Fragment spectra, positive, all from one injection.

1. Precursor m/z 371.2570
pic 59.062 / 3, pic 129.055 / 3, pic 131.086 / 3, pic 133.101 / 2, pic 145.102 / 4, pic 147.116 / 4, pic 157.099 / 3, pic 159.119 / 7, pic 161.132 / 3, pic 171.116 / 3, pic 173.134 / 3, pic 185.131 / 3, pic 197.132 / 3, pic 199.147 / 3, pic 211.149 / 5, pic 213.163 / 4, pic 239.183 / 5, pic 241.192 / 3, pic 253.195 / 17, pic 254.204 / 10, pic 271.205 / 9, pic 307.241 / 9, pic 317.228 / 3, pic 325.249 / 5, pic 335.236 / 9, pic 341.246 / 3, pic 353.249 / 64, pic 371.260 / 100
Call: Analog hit: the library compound | CC(C=CC(=O)O)C1CCC2C3C(O)CC4CC(O)CCC4(C)C3CCC12C | [M+H-H2O]+ | delta -2.0157 | -H2. That gives C24H35O3+. Treat the relationship as a lead only. It comes off at 4.9 min.
Peaks:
- 131.086 = C10H11+
- 133.101 = C10H13+
- 145.102 = C11H13+
- 147.116 = C11H15+
- 161.132 = C12H17+
- 171.116 = C13H15+
- 173.134 = C13H17+
- 185.131 = C14H17+
- 197.132 = C15H17+
- 199.147 = C15H19+
- 211.149 = C16H19+
- 213.163 = C16H21+
- 253.195 = C19H25+
- 254.204 = C19H26+•
- 317.228 = C24H29+
- 335.236 = C24H31O+
- 353.249 = C24H33O2+
- 371.260 = C24H35O3+ precursor

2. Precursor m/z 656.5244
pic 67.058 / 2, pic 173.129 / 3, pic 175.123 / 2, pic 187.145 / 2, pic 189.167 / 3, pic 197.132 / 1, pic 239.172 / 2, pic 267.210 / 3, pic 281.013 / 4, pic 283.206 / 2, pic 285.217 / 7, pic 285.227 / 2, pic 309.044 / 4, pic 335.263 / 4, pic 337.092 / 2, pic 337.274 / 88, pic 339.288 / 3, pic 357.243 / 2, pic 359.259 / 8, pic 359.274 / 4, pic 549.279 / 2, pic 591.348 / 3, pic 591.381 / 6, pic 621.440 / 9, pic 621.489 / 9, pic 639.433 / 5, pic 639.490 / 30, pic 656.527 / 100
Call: Composition C41H70NO5+; not identified further. Estimated probability 1.00. It comes off at 6.9 min.
Peaks:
- 337.274 = C21H37O3+
- 359.259 = C23H35O3+
- 359.274 = C27H35+
- 621.489 = C41H65O4+
- 656.527 = C41H70NO5+ precursor

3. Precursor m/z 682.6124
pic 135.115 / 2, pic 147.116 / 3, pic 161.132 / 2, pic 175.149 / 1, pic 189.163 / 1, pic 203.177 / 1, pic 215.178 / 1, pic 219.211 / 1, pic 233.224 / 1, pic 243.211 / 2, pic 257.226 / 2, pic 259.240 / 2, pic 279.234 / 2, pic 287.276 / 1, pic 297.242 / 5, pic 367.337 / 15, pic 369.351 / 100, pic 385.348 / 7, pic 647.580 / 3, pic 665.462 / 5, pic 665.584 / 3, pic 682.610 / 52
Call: Composition C45H80NO3+; not identified further. Estimated probability 1.00. It comes off at 9.9 min.
Peaks:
- 297.242 = C18H33O3+
- 367.337 = C27H43+
- 369.351 = C27H45+
- 385.348 = C27H45O+
- 682.610 = C45H80NO3+ precursor

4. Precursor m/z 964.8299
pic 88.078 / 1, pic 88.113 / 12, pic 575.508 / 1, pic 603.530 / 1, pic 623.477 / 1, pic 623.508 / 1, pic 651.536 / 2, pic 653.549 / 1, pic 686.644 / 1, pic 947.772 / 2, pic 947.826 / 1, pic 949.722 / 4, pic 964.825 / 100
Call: Composition C62H110NO6+; not identified further. Likely class: Glycerolipids. Estimated probability 0.93. It comes off at 10.0 min.
Peaks:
- 623.508 = C41H67O4+
- 651.536 = C43H71O4+
- 653.549 = C43H73O4+
- 686.644 = C45H84NO3+
- 964.825 = C62H110NO6+ precursor

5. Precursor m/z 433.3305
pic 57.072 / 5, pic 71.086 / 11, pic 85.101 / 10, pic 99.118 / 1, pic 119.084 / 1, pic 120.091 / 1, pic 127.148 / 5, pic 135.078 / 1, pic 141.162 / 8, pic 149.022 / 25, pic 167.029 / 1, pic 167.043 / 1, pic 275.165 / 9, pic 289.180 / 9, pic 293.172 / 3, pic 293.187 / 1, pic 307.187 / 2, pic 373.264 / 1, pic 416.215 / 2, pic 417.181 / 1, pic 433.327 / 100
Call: [M+H]+ of C27H44O4; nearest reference C1CC2(C)C(C(C)CC(=O)OCC=CCO)CCC2C2CCC3CC(O)CCC3(C)C12, or a close isomer. Alternative with the same formula: C=CC(C)(C)OC(=O)C(C)C1CCC2C3C(O)CC4CC(O)CCC4(C)C3CCC12C. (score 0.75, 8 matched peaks). It comes off at 5.2 min.
Peaks:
- 71.086 = C5H11+
- 85.101 = C6H13+
- 99.118 = C7H15+
- 127.148 = C9H19+
- 149.022 = C8H5O3+
- 433.327 = C27H45O4+ precursor

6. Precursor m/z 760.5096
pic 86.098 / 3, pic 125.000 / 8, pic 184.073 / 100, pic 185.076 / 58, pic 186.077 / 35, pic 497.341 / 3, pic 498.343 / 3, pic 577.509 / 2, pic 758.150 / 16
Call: [M+H]+ of PS 34:2, C40H74NO10P. Estimated probability 0.93. It comes off at 6.3 min.
Peaks:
- 125.000 = C2H6O4P+
- 184.073 = C5H15NO4P+
- 186.077 = C8H12NO4+

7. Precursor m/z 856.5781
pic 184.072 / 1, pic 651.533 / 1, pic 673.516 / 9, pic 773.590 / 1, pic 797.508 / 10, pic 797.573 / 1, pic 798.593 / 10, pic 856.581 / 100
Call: C48H84NNaO8P+; most likely C48H84NO8P as [M+Na]+. No structure assigned. Estimated probability 0.91. It comes off at 6.5 min.
Peaks:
- 797.508 = C45H75NaO8P+
- 856.581 = C48H84NNaO8P+ precursor

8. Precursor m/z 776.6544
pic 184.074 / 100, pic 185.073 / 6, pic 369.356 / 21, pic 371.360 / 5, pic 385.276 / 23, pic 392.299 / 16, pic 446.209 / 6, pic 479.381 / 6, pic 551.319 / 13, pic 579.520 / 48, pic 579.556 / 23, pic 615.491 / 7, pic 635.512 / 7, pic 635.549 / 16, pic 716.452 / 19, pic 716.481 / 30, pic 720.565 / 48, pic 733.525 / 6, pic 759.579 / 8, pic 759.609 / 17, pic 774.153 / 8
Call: ether phosphatidylcholine; PC O-36:0; C44H90NO7P; [M+H]+. Only the total of carbons and double bonds is known. It comes off at 8.1 min.
Peaks:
- 184.074 = C5H15NO4P+

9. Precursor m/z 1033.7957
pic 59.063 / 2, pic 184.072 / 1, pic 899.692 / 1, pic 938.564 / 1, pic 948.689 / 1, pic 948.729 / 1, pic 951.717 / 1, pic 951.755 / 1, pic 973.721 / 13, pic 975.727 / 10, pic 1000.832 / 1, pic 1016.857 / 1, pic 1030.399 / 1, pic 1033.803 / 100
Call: Composition C67H105N2O6+; not identified further. Another ion of the same compound would help confirm this. Estimated probability 0.97. It comes off at 9.9 min.
Peaks:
- 948.729 = C66H94NO3+
- 973.721 = C65H97O6+
- 975.727 = C64H97NO6+•
- 1033.803 = C67H105N2O6+ precursor

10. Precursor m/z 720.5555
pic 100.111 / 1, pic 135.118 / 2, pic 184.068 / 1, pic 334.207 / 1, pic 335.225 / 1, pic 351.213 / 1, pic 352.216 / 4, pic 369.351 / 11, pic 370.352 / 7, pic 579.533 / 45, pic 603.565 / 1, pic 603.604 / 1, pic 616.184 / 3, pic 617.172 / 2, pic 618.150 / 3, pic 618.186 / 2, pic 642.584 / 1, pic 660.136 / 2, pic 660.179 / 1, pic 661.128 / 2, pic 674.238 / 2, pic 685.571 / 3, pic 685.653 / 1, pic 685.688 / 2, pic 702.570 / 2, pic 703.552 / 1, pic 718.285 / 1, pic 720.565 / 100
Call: Level 3: PE 34:0 | C39H78NO8P | [M+H]+. It comes off at 8.2 min.
Peaks:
- 369.351 = C27H45+
- 579.533 = C37H71O4+

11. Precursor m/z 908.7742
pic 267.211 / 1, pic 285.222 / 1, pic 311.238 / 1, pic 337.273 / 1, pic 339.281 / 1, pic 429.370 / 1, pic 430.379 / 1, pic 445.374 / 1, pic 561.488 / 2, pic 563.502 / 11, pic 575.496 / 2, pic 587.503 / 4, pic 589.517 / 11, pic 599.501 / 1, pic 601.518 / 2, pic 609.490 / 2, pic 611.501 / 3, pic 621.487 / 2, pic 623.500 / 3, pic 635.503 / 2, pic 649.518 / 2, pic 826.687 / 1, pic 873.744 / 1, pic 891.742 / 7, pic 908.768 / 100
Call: Best ion formula, uncertain: C58H102NO6+. It comes off at 10.2 min.
Peaks:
- 267.211 = C20H27+
- 285.222 = C20H29O+
- 311.238 = C22H31O+
- 337.273 = C21H37O3+
- 429.370 = C29H49O2+
- 561.488 = C36H65O4+
- 563.502 = C36H67O4+
- 587.503 = C38H67O4+
- 589.517 = C38H69O4+
- 599.501 = C39H67O4+
- 601.518 = C39H69O4+
- 609.490 = C40H65O4+
- 611.501 = C40H67O4+
- 621.487 = C41H65O4+
- 623.500 = C41H67O4+
- 635.503 = C42H67O4+
- 649.518 = C43H69O4+
- 826.687 = C52H92NO6+
- 891.742 = C58H99O6+
- 908.768 = C58H102NO6+ precursor

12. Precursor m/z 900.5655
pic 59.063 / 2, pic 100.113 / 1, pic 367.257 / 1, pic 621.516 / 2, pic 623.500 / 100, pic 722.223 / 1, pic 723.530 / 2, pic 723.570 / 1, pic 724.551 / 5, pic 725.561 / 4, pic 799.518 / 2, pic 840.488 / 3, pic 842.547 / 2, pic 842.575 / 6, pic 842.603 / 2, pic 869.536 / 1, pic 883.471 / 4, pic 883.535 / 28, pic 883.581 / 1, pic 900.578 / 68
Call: C47H83NO13P+; most likely C47H79O13P as [M+NH4]+. No structure assigned. Estimated probability 0.96. It comes off at 5.4 min.
Peaks:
- 883.535 = C47H80O13P+

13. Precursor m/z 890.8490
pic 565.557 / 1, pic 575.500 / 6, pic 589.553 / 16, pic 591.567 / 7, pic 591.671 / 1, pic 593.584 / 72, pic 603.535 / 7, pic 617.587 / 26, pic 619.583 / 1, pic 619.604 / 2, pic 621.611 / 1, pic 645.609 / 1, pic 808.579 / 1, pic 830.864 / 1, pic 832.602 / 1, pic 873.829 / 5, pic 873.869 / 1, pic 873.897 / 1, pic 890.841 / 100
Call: C57H112NO5+ fits the precursor and fragments; [M+NH4]+ of C57H108O5. Structure not assigned. It comes off at 11.4 min.
Peaks:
- 589.553 = C39H73O3+
- 591.567 = C39H75O3+
- 593.584 = C39H77O3+
- 617.587 = C41H77O3+
- 873.829 = C57H109O5+

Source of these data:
Organism or sample type: Mus musculus
Strain: C57BL/6
Treatment: high-fat diet plus streptozotocin
Time: 16 weeks of age
Material: plasma
Title: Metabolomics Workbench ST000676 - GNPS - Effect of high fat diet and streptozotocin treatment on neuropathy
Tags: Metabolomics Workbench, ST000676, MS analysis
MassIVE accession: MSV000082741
